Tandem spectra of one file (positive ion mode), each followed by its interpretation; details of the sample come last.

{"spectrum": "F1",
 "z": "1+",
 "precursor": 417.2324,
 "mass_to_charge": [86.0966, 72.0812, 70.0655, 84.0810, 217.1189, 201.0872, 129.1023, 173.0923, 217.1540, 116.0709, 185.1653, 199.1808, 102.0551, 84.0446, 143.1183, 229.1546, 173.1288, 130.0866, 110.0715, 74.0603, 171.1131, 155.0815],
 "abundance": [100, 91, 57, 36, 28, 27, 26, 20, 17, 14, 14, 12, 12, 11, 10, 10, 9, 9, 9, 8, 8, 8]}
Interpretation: Likely formula C18H32N4O7 ([M+H]+, ion C18H33N4O7+). Likely class: Polypeptides. (p = 0.94). It comes off at 1.5 min.
Assigned peaks: 229.1546 = C11H21N2O3+; 217.1540 = C10H21N2O3+; 217.1189 = C9H17N2O4+; 201.0872 = C8H13N2O4+; 199.1808 = C11H23N2O+; 185.1653 = C10H21N2O+; 173.1288 = C8H17N2O2+; 173.0923 = C7H13N2O3+; 171.1131 = C8H15N2O2+; 155.0815 = C7H11N2O2+; 143.1183 = C7H15N2O+; 130.0866 = C6H12NO2+; 116.0709 = C5H10NO2+; 110.0715 = C5H8N3+; 102.0551 = C4H8NO2+; 86.0966 = C5H12N+; 84.0810 = C5H10N+; 84.0446 = C4H6NO+; 74.0603 = C3H8NO+; 72.0812 = C4H10N+; 70.0655 = C4H8N+

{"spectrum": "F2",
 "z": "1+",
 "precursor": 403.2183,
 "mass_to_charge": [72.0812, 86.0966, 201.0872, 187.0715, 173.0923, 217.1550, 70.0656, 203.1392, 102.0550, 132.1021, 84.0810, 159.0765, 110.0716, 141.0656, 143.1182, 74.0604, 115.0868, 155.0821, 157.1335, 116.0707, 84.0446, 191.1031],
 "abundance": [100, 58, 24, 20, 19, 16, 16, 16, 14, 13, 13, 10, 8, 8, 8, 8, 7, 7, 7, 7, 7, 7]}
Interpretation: Likely formula C17H30N4O7 ([M+H]+, ion C17H31N4O7+). (p = 0.95). It comes off at 1.4 min.
Assigned peaks: 217.1550 = C10H21N2O3+; 203.1392 = C9H19N2O3+; 201.0872 = C8H13N2O4+; 191.1031 = C7H15N2O4+; 187.0715 = C7H11N2O4+; 173.0923 = C7H13N2O3+; 159.0765 = C6H11N2O3+; 157.1335 = C8H17N2O+; 155.0821 = C7H11N2O2+; 143.1182 = C7H15N2O+; 141.0656 = C6H9N2O2+; 132.1021 = C6H14NO2+; 116.0707 = C5H10NO2+; 115.0868 = C5H11N2O+; 110.0716 = C5H8N3+; 102.0550 = C4H8NO2+; 86.0966 = C5H12N+; 84.0810 = C5H10N+; 84.0446 = C4H6NO+; 74.0604 = C3H8NO+; 72.0812 = C4H10N+; 70.0656 = C4H8N+

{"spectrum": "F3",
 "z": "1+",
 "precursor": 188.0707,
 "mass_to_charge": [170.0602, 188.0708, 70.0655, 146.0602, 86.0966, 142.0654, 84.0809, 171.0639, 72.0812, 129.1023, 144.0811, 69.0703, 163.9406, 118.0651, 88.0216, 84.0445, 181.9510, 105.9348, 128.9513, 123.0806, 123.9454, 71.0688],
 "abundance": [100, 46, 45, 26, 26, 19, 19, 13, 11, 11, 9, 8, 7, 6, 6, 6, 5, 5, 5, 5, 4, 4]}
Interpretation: Ion formula C11H10NO2+; adduct and structure open. (p = 1.00). It comes off at 1.6 min.
Assigned peaks: 188.0708 = C11H10NO2+ (precursor); 170.0602 = C11H8NO+; 146.0602 = C9H8NO+; 144.0811 = C10H10N+; 142.0654 = C10H8N+; 118.0651 = C8H8N+; 84.0445 = C4H6NO+

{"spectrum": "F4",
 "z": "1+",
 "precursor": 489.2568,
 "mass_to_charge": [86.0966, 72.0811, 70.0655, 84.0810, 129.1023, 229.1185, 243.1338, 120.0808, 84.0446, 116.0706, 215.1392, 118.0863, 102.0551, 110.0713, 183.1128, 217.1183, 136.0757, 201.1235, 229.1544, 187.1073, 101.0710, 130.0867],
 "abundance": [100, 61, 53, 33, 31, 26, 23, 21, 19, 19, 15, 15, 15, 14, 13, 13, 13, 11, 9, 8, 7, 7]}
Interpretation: Ion formula C21H37N4O9+; adduct and structure open. Likely class: Polypeptides. (p = 0.91). It comes off at 1.7 min.
Assigned peaks: 243.1338 = C11H19N2O4+; 229.1544 = C11H21N2O3+; 229.1185 = C10H17N2O4+; 217.1183 = C9H17N2O4+; 215.1392 = C10H19N2O3+; 201.1235 = C9H17N2O3+; 187.1073 = C8H15N2O3+; 183.1128 = C9H15N2O2+; 136.0757 = C8H10NO+; 130.0867 = C6H12NO2+; 118.0863 = C5H12NO2+; 116.0706 = C5H10NO2+; 110.0713 = C5H8N3+; 102.0551 = C4H8NO2+; 101.0710 = C4H9N2O+; 86.0966 = C5H12N+; 84.0810 = C5H10N+; 84.0446 = C4H6NO+; 72.0811 = C4H10N+; 70.0655 = C4H8N+

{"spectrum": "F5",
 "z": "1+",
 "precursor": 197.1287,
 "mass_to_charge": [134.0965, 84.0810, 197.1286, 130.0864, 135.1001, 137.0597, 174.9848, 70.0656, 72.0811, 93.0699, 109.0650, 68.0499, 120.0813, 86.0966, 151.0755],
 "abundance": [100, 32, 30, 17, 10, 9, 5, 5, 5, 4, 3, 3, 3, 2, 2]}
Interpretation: Ion formula C10H17N2O2+; adduct and structure open. (p = 0.99). It comes off at 1.5 min.
Assigned peaks: 197.1286 = C10H17N2O2+ (precursor); 137.0597 = C8H9O2+; 134.0965 = C9H12N+; 130.0864 = C6H12NO2+; 93.0699 = C7H9+; 84.0810 = C5H10N+; 72.0811 = C4H10N+; 70.0656 = C4H8N+

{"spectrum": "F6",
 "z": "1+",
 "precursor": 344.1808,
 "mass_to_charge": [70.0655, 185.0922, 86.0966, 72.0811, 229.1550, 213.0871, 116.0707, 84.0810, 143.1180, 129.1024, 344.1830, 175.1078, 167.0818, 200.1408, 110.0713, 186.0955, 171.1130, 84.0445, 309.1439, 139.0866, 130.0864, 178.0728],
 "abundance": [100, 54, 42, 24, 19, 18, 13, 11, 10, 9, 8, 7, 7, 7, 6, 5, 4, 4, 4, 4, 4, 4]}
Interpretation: Likely formula C15H25N3O6 ([M+H]+, ion C15H26N3O6+). (p = 0.96). It comes off at 1.5 min.
Assigned peaks: 344.1830 = C15H26N3O6+ (precursor); 309.1439 = C15H21N2O5+; 229.1550 = C11H21N2O3+; 213.0871 = C9H13N2O4+; 185.0922 = C8H13N2O3+; 175.1078 = C7H15N2O3+; 171.1130 = C8H15N2O2+; 167.0818 = C8H11N2O2+; 143.1180 = C7H15N2O+; 116.0707 = C5H10NO2+; 110.0713 = C5H8N3+; 86.0966 = C5H12N+; 84.0810 = C5H10N+; 84.0445 = C4H6NO+; 72.0811 = C4H10N+; 70.0655 = C4H8N+

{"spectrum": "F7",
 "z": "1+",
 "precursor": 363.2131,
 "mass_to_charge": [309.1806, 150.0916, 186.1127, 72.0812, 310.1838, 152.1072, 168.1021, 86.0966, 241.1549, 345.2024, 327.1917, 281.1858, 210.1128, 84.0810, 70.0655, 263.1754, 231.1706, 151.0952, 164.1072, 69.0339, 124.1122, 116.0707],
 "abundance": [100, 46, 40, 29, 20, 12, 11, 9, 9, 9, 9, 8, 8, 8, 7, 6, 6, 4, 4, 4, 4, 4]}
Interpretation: Likely formula C16H30N2O7 ([M+H]+, ion C16H31N2O7+). Likely class: Carboxylic acids and derivatives. (p = 0.92). It comes off at 1.6 min.
Assigned peaks: 345.2024 = C16H29N2O6+; 327.1917 = C16H27N2O5+; 309.1806 = C16H25N2O4+; 281.1858 = C15H25N2O3+; 263.1754 = C15H23N2O2+; 241.1549 = C12H21N2O3+; 231.1706 = C11H23N2O3+; 186.1127 = C9H16NO3+; 168.1021 = C9H14NO2+; 164.1072 = C10H14NO+; 152.1072 = C9H14NO+; 150.0916 = C9H12NO+; 86.0966 = C5H12N+; 84.0810 = C5H10N+; 72.0812 = C4H10N+; 70.0655 = C4H8N+; 69.0339 = C4H5O+

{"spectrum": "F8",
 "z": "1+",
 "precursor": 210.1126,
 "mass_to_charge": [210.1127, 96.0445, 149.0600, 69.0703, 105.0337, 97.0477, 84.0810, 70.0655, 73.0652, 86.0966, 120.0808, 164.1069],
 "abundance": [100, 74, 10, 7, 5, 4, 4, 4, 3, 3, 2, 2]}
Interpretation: Ion formula C11H16NO3+; adduct and structure open. (p = 0.99). It comes off at 1.4 min.
Assigned peaks: 210.1127 = C11H16NO3+ (precursor); 149.0600 = C9H9O2+; 105.0337 = C7H5O+; 96.0445 = C5H6NO+; 86.0966 = C5H12N+; 84.0810 = C5H10N+; 73.0652 = C4H9O+; 70.0655 = C4H8N+; 69.0703 = C5H9+

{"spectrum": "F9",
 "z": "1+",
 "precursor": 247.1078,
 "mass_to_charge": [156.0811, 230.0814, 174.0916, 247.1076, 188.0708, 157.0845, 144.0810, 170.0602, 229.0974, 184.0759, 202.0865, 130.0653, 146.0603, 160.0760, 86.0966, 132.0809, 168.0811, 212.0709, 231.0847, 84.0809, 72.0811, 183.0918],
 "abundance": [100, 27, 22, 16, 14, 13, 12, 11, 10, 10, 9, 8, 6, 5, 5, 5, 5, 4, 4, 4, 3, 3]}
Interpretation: Likely formula C13H14N2O3 ([M+H]+, ion C13H15N2O3+). (p = 0.95). It comes off at 1.5 min.
Assigned peaks: 247.1076 = C13H15N2O3+ (precursor); 230.0814 = C13H12NO3+; 229.0974 = C13H13N2O2+; 212.0709 = C13H10NO2+; 202.0865 = C12H12NO2+; 188.0708 = C11H10NO2+; 184.0759 = C12H10NO+; 174.0916 = C11H12NO+; 170.0602 = C11H8NO+; 168.0811 = C12H10N+; 160.0760 = C10H10NO+; 156.0811 = C11H10N+; 146.0603 = C9H8NO+; 144.0810 = C10H10N+; 132.0809 = C9H10N+; 130.0653 = C9H8N+
Ranked candidates for C13H14N2O3 [M+H]+: O=C(O)C1Cc2c([nH]c3ccccc23)C(CO)N1: 0.43; 2-amino-5-(1H-indol-3-yl)-4-oxopentanoic acid, NC(CC(=O)Cc1c[nH]c2ccccc12)C(=O)O: 0.04; something else: 0.53

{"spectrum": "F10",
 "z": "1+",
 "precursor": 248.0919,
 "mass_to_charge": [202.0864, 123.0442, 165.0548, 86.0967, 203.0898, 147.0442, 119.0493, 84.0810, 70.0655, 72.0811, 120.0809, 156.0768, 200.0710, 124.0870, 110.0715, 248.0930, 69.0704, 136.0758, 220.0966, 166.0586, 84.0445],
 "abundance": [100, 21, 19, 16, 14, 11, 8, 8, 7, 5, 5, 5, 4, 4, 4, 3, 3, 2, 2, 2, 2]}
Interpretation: Likely formula C13H13NO4 ([M+H]+, ion C13H14NO4+). (p = 0.85). It comes off at 1.4 min.
Assigned peaks: 248.0930 = C13H14NO4+ (precursor); 202.0864 = C12H12NO2+; 200.0710 = C12H10NO2+; 165.0548 = C9H9O3+; 147.0442 = C9H7O2+; 123.0442 = C7H7O2+; 119.0493 = C8H7O+; 84.0810 = C5H10N+; 70.0655 = C4H8N+
Ranked candidates for C13H13NO4 [M+H]+: 2-(but-2-ynoylamino)-3-(4-hydroxyphenyl)propanoic acid, CC#CC(=O)NC(Cc1ccc(O)cc1)C(=O)O: 0.40; something else: 0.60

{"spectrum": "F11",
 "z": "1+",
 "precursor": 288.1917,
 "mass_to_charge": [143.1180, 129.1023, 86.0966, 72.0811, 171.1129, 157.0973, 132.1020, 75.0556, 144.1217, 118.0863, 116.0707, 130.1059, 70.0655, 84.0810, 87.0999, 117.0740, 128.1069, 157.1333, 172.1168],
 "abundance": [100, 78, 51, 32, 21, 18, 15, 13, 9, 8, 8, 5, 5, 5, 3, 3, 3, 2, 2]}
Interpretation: Likely formula C13H25N3O4 ([M+H]+, ion C13H26N3O4+). (p = 0.98). It comes off at 1.7 min.
Assigned peaks: 171.1129 = C8H15N2O2+; 157.0973 = C7H13N2O2+; 143.1180 = C7H15N2O+; 132.1020 = C6H14NO2+; 118.0863 = C5H12NO2+; 116.0707 = C5H10NO2+; 86.0966 = C5H12N+; 84.0810 = C5H10N+; 75.0556 = C2H7N2O+; 72.0811 = C4H10N+; 70.0655 = C4H8N+
Ranked candidates for C13H25N3O4 [M+H]+: Gly-Ile-Val, CCC(C)C(NC(=O)CN)C(=O)NC(C(=O)O)C(C)C: 0.23; Gly-Leu-Val, CC(C)CC(NC(=O)CN)C(=O)NC(C(=O)O)C(C)C: 0.07; something else: 0.70

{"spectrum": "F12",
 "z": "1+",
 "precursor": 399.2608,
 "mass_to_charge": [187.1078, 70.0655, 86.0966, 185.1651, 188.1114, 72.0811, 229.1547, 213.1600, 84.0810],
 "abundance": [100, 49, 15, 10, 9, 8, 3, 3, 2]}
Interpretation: Likely formula C19H34N4O5 ([M+H]+, ion C19H35N4O5+). Likely class: Polypeptides. (p = 0.99). It comes off at 1.6 min.
Assigned peaks: 187.1078 = C8H15N2O3+; 185.1651 = C10H21N2O+; 86.0966 = C5H12N+; 72.0811 = C4H10N+; 70.0655 = C4H8N+
Ranked candidates for C19H34N4O5 [M+H]+: CC(C)CC(N)C(=O)NC(C(=O)N1CCCC1C(=O)NC(C)C(=O)O)C(C)C (in silico): 0.06; CCC(C)C(N)C(=O)NC(C(=O)N1CCCC1C(=O)NC(C)C(=O)O)C(C)C (in silico): 0.04; CCC(C)C(NC(=O)C(N)C(C)C)C(=O)N1CCCC1C(=O)NC(C)C(=O)O (in silico): 0.04; something else: 0.86

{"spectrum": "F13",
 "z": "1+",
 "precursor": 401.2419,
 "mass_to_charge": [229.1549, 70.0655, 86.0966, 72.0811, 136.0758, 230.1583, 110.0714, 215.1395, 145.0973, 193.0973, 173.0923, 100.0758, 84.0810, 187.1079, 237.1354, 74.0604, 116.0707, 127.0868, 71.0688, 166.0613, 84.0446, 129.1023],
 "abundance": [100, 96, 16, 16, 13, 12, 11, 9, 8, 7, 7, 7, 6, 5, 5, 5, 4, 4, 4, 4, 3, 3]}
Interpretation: Likely formula C18H32N4O6 ([M+H]+, ion C18H33N4O6+). (p = 0.96). It comes off at 1.7 min.
Assigned peaks: 237.1354 = C11H17N4O2+; 229.1549 = C11H21N2O3+; 215.1395 = C10H19N2O3+; 193.0973 = C10H13N2O2+; 187.1079 = C8H15N2O3+; 173.0923 = C7H13N2O3+; 145.0973 = C6H13N2O2+; 136.0758 = C8H10NO+; 127.0868 = C6H11N2O+; 116.0707 = C5H10NO2+; 110.0714 = C5H8N3+; 100.0758 = C5H10NO+; 86.0966 = C5H12N+; 84.0810 = C5H10N+; 74.0604 = C3H8NO+; 72.0811 = C4H10N+; 70.0655 = C4H8N+

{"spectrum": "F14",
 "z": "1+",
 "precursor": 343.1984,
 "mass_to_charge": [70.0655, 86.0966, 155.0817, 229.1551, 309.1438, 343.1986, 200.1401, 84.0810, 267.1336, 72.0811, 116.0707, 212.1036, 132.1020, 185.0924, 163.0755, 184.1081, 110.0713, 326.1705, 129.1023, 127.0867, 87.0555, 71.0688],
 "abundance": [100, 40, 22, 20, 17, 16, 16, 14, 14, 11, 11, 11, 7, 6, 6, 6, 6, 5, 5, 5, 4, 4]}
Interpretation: Likely formula C15H26N4O5 ([M+H]+, ion C15H27N4O5+). Likely class: Carboxylic acids and derivatives. (p = 0.98). It comes off at 1.4 min.
Assigned peaks: 343.1986 = C15H27N4O5+ (precursor); 326.1705 = C15H24N3O5+; 267.1336 = C13H19N2O4+; 229.1551 = C11H21N2O3+; 212.1036 = C9H14N3O3+; 200.1401 = C9H18N3O2+; 185.0924 = C8H13N2O3+; 184.1081 = C8H14N3O2+; 163.0755 = C10H11O2+; 155.0817 = C7H11N2O2+; 132.1020 = C6H14NO2+; 127.0867 = C6H11N2O+; 116.0707 = C5H10NO2+; 110.0713 = C5H8N3+; 87.0555 = C3H7N2O+; 86.0966 = C5H12N+; 84.0810 = C5H10N+; 72.0811 = C4H10N+; 70.0655 = C4H8N+
Ranked candidates for C15H26N4O5 [M+H]+: Asn-Ile-Pro, CCC(C)C(NC(=O)C(N)CC(N)=O)C(=O)N1CCCC1C(=O)O: 0.12; Asn-Leu-Pro, CC(C)CC(NC(=O)C(N)CC(N)=O)C(=O)N1CCCC1C(=O)O: 0.05; something else: 0.83

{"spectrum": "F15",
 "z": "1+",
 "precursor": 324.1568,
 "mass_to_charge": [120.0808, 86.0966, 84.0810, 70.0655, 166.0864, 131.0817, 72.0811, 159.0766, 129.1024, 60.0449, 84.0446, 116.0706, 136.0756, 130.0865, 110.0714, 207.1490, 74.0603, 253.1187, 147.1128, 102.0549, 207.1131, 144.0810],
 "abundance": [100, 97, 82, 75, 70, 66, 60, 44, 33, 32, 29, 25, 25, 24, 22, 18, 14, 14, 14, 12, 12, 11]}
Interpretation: Ion formula C15H22N3O5+; adduct and structure open. Likely class: Polypeptides. (p = 1.00). It comes off at 1.4 min.
Assigned peaks: 253.1187 = C12H17N2O4+; 207.1490 = C12H19N2O+; 207.1131 = C11H15N2O2+; 166.0864 = C9H12NO2+; 159.0766 = C6H11N2O3+; 147.1128 = C6H15N2O2+; 144.0810 = C10H10N+; 136.0756 = C8H10NO+; 131.0817 = C5H11N2O2+; 130.0865 = C6H12NO2+; 116.0706 = C5H10NO2+; 110.0714 = C5H8N3+; 102.0549 = C4H8NO2+; 86.0966 = C5H12N+; 84.0810 = C5H10N+; 84.0446 = C4H6NO+; 74.0603 = C3H8NO+; 72.0811 = C4H10N+; 70.0655 = C4H8N+; 60.0449 = C2H6NO+

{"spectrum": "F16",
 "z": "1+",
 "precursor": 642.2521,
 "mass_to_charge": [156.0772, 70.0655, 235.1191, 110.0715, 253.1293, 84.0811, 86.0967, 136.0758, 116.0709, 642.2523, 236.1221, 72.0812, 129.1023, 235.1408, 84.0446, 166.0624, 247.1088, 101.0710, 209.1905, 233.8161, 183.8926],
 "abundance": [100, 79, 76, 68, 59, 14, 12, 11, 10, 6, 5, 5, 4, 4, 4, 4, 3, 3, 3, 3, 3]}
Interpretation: Ion formula C29H36N7O10+; adduct and structure open. Likely class: Polypeptides. (p = 0.98). It comes off at 1.5 min.
Assigned peaks: 642.2523 = C29H36N7O10+ (precursor); 235.1408 = C8H19N4O4+; 156.0772 = C6H10N3O2+; 136.0758 = C8H10NO+; 116.0709 = C5H10NO2+; 110.0715 = C5H8N3+; 86.0967 = C5H12N+; 84.0811 = C5H10N+; 72.0812 = C4H10N+; 70.0655 = C4H8N+

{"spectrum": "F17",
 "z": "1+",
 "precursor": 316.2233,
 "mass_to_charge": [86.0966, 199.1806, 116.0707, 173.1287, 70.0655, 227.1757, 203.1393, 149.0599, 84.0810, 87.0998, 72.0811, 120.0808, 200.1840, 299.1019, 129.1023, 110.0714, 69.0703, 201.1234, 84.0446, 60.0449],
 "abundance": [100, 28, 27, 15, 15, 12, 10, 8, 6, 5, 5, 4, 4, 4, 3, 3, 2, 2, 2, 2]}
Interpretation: Likely formula C15H29N3O4 ([M+H]+, ion C15H30N3O4+). (p = 0.97). It comes off at 1.6 min.
Assigned peaks: 227.1757 = C12H23N2O2+; 203.1393 = C9H19N2O3+; 199.1806 = C11H23N2O+; 173.1287 = C8H17N2O2+; 149.0599 = C9H9O2+; 116.0707 = C5H10NO2+; 86.0966 = C5H12N+; 84.0810 = C5H10N+; 72.0811 = C4H10N+; 70.0655 = C4H8N+

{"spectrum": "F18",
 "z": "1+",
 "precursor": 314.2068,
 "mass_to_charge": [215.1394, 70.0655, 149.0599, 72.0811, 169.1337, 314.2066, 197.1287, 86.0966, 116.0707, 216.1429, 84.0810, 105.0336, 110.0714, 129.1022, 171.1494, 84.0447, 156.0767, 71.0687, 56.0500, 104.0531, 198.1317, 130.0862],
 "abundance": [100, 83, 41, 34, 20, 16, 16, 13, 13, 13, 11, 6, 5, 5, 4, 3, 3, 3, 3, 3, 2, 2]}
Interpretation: Likely formula C15H27N3O4 ([M+H]+, ion C15H28N3O4+). (p = 0.99). It comes off at 1.3 min.
Assigned peaks: 314.2066 = C15H28N3O4+ (precursor); 215.1394 = C10H19N2O3+; 197.1287 = C10H17N2O2+; 169.1337 = C9H17N2O+; 149.0599 = C9H9O2+; 116.0707 = C5H10NO2+; 110.0714 = C5H8N3+; 105.0336 = C7H5O+; 86.0966 = C5H12N+; 84.0810 = C5H10N+; 72.0811 = C4H10N+; 70.0655 = C4H8N+
Ranked candidates for C15H27N3O4 [M+H]+: Val-Val-Pro, CC(C)C(N)C(=O)NC(C(=O)N1CCCC1C(=O)O)C(C)C: 0.19; Val-Pro-Val, CC(C)C(N)C(=O)N1CCCC1C(=O)NC(C(=O)O)C(C)C: 0.14; Pro-Val-Val, CC(C)C(NC(=O)C(NC(=O)C1CCCN1)C(C)C)C(=O)O: 0.05; something else: 0.62

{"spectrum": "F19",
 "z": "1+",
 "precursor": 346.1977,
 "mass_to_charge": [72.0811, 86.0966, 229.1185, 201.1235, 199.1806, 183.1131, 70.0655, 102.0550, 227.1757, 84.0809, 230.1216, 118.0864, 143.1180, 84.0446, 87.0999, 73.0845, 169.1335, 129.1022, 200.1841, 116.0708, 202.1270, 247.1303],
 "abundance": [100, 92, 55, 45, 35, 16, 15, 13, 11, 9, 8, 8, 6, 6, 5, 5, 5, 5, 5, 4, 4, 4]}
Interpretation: Likely formula C15H27N3O6 ([M+H]+, ion C15H28N3O6+). (p = 0.99). It comes off at 1.4 min.
Assigned peaks: 229.1185 = C10H17N2O4+; 227.1757 = C12H23N2O2+; 201.1235 = C9H17N2O3+; 199.1806 = C11H23N2O+; 183.1131 = C9H15N2O2+; 169.1335 = C9H17N2O+; 143.1180 = C7H15N2O+; 118.0864 = C5H12NO2+; 116.0708 = C5H10NO2+; 102.0550 = C4H8NO2+; 86.0966 = C5H12N+; 84.0809 = C5H10N+; 84.0446 = C4H6NO+; 72.0811 = C4H10N+; 70.0655 = C4H8N+

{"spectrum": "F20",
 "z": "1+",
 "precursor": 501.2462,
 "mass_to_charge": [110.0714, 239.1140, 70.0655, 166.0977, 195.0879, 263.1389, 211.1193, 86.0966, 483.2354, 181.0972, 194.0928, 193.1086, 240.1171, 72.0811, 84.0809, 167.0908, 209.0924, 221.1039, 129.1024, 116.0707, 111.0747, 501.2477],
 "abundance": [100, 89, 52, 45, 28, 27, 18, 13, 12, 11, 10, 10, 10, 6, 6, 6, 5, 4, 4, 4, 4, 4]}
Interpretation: Likely formula C24H32N6O6 ([M+H]+, ion C24H33N6O6+). Likely class: Polypeptides. (p = 1.00). It comes off at 1.7 min.
Assigned peaks: 501.2477 = C24H33N6O6+ (precursor); 483.2354 = C24H31N6O5+; 263.1389 = C14H19N2O3+; 239.1140 = C10H15N4O3+; 221.1039 = C10H13N4O2+; 211.1193 = C9H15N4O2+; 209.0924 = C10H13N2O3+; 195.0879 = C8H11N4O2+; 194.0928 = C9H12N3O2+; 193.1086 = C9H13N4O+; 181.0972 = C9H13N2O2+; 167.0908 = C6H15O5+; 166.0977 = C8H12N3O+; 116.0707 = C5H10NO2+; 110.0714 = C5H8N3+; 86.0966 = C5H12N+; 84.0809 = C5H10N+; 72.0811 = C4H10N+; 70.0655 = C4H8N+
Ranked candidates for C24H32N6O6 [M+H]+: CC(O)C(NC(=O)C(N)Cc1cnc[nH]1)C(=O)N1CCCC1C(=O)NC(Cc1ccccc1)C(=O)O (in silico): 0.21; something else: 0.79

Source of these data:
Species: Mus musculus
Instrument: Q Exactive
Study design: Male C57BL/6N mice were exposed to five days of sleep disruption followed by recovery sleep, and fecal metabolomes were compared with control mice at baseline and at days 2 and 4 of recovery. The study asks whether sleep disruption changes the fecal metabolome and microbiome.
Material: feces
Strain: C57BL/6N
Method: C18 UHPLC, Q Exactive, positive mode
Study: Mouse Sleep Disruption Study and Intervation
